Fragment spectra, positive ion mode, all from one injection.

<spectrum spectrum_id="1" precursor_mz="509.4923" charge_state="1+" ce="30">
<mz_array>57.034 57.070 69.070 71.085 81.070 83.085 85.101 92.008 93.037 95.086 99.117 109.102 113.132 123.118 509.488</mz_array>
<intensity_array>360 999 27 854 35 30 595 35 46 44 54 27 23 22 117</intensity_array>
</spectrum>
Ion formula probably C33H65O3+. Elutes at 1615 s.

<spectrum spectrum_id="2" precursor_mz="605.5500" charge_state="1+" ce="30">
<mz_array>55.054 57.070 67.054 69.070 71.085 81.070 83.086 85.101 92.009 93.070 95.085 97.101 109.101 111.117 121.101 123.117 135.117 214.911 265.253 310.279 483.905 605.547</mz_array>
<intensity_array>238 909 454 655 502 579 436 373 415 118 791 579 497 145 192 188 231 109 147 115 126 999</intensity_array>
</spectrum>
The ion is C39H73O4+. Likely class: Glycerolipids. Elutes at 1615 s.

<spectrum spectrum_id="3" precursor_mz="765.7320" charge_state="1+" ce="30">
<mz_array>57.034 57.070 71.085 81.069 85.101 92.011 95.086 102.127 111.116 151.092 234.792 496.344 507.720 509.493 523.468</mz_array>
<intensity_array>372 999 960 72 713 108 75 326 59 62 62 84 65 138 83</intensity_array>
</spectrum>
Ion formula probably C49H97O5+. Elutes at 1615 s.

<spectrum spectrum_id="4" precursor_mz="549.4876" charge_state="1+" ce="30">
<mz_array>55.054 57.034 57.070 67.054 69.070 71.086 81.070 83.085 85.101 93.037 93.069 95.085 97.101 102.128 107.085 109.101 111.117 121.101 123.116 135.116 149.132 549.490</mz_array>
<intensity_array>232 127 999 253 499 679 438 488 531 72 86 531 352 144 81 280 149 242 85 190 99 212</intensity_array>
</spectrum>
The ion is C35H65O4+. Likely class: Glycerolipids. Elutes at 1615 s.

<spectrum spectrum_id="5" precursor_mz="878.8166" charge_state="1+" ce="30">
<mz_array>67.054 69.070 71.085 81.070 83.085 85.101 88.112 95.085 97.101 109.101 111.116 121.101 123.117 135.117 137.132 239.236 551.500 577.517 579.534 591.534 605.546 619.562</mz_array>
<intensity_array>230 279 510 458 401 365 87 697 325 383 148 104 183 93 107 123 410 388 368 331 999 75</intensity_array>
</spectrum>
[M+NH4]+ of TG 52:1, C55H104O6 (rule-based lipid annotation). Sum composition; the individual chains are not resolved. Elutes at 1616 s.

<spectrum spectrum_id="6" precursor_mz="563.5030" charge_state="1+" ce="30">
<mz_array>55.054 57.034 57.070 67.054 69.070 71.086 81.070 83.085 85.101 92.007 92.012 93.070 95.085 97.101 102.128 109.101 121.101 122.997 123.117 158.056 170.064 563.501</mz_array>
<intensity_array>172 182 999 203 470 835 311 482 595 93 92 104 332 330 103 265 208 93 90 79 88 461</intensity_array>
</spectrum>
The ion is C36H67O4+. Likely class: Glycerolipids. Elutes at 1616 s.

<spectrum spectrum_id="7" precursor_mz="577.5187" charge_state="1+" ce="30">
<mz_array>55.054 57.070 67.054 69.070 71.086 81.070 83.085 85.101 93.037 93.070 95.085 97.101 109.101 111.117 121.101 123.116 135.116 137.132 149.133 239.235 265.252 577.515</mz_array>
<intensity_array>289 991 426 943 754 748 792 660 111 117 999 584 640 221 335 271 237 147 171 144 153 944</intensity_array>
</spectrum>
The ion is C37H69O4+. Likely class: Glycerolipids. Elutes at 1618 s.

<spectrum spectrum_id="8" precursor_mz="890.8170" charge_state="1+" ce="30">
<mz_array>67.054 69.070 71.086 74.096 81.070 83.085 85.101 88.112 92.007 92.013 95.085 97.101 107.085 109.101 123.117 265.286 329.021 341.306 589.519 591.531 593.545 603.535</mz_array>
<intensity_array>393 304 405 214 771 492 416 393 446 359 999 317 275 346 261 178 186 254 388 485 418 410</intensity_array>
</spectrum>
The ion is C56H108NO6+. Likely class: Glycerolipids. Elutes at 1618 s.

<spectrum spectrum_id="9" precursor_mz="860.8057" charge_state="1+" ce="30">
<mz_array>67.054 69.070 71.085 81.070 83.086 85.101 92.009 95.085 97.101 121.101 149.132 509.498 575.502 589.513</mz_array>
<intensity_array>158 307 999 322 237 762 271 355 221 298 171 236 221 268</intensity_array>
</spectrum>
The ion is C55H106NO5+. Another ion of the same compound would help confirm this. Elutes at 1619 s.

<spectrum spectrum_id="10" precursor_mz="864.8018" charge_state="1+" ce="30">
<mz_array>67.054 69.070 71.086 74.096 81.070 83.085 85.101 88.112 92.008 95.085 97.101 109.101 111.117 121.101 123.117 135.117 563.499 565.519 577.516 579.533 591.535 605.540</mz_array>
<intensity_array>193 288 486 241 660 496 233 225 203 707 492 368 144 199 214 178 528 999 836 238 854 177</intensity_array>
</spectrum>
The ion is C54H106NO6+. Likely class: Glycerolipids. Elutes at 1620 s.

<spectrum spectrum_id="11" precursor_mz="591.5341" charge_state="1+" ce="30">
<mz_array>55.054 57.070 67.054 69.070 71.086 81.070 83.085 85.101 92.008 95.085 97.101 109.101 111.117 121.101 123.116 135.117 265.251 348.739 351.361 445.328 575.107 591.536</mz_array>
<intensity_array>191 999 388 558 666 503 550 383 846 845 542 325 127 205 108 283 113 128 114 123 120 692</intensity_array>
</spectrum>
Ion C38H71O4+, likely [M+H-H2O]+ of C38H72O5; structure open. Likely class: Glycerolipids. Elutes at 1620 s.

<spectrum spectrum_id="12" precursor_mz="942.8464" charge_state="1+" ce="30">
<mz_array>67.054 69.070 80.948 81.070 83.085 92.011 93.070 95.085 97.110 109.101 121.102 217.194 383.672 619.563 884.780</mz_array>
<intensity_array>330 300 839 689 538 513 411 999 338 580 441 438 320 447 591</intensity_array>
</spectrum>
Ion C60H112NO6+, likely [M+NH4]+ of C60H108O6; structure open. Likely class: Glycerolipids. Elutes at 1622 s.

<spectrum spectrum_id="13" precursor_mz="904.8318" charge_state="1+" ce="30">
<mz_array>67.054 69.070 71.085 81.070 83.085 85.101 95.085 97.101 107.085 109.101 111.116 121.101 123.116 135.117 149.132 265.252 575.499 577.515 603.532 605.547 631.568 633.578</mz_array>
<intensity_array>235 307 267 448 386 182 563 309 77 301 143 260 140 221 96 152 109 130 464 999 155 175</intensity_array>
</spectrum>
Lipid: TG 54:2 (C57H106O6, [M+NH4]+). Elutes at 1624 s.

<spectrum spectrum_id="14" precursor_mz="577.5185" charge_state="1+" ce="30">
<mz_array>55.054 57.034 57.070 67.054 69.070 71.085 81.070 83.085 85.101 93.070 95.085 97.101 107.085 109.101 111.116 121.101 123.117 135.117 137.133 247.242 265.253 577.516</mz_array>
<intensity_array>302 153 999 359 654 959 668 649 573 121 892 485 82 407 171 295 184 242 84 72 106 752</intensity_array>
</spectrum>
The ion is C37H69O4+. Likely class: Glycerolipids. Elutes at 1625 s.

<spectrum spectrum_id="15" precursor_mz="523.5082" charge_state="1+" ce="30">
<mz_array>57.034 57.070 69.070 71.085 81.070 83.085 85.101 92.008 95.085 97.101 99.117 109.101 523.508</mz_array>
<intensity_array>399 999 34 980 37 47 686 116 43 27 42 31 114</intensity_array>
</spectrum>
Ion formula probably C34H67O3+. Elutes at 1626 s.

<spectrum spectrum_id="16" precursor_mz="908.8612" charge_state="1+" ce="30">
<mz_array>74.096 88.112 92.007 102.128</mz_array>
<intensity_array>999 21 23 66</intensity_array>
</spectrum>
The ion is C57H114NO6+. Likely class: Glycerolipids. Elutes at 1626 s.

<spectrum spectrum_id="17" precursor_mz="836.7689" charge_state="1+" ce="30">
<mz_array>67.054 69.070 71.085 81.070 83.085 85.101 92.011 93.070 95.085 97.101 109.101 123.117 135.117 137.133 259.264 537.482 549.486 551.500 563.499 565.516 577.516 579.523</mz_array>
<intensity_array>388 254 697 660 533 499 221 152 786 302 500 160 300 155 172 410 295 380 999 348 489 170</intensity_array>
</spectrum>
triacylglycerol; TG 49:1; C52H98O6; [M+NH4]+. Elutes at 1626 s.

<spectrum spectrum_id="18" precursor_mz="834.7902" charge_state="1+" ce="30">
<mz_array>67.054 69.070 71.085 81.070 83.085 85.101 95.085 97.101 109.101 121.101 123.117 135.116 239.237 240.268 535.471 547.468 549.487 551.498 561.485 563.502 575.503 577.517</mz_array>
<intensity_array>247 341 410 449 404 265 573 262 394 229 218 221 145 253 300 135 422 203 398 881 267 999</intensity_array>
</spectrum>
The ion is C53H104NO5+. Likely class: Glycerolipids. Elutes at 1628 s.

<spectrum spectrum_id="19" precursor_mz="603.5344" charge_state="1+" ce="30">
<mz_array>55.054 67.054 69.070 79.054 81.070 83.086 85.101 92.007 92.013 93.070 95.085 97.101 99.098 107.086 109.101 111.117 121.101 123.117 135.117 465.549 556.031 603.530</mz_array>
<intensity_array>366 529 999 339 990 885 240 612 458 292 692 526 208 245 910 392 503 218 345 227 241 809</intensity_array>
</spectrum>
Ion C39H71O4+, likely [M+H-H2O]+ of C39H72O5; structure open. Likely class: Glycerolipids. Elutes at 1629 s.

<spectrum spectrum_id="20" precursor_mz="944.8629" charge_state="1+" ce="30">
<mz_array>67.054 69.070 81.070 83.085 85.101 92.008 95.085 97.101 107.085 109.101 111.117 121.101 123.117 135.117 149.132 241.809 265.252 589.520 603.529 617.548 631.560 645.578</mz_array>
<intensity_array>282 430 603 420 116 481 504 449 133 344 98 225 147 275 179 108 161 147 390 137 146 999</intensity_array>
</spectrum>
Ion C60H114NO6+, likely [M+NH4]+ of C60H110O6; structure open. Likely class: Glycerolipids. Elutes at 1629 s.

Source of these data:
Source: Mus musculus
Instrument: Thermo Q Exactive Orbitrap
Strain: 3T3-L1
Dose: 100 uM
Time: 96 h
Material: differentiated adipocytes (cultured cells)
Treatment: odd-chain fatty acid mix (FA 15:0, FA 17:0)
Genotype: wild type
Data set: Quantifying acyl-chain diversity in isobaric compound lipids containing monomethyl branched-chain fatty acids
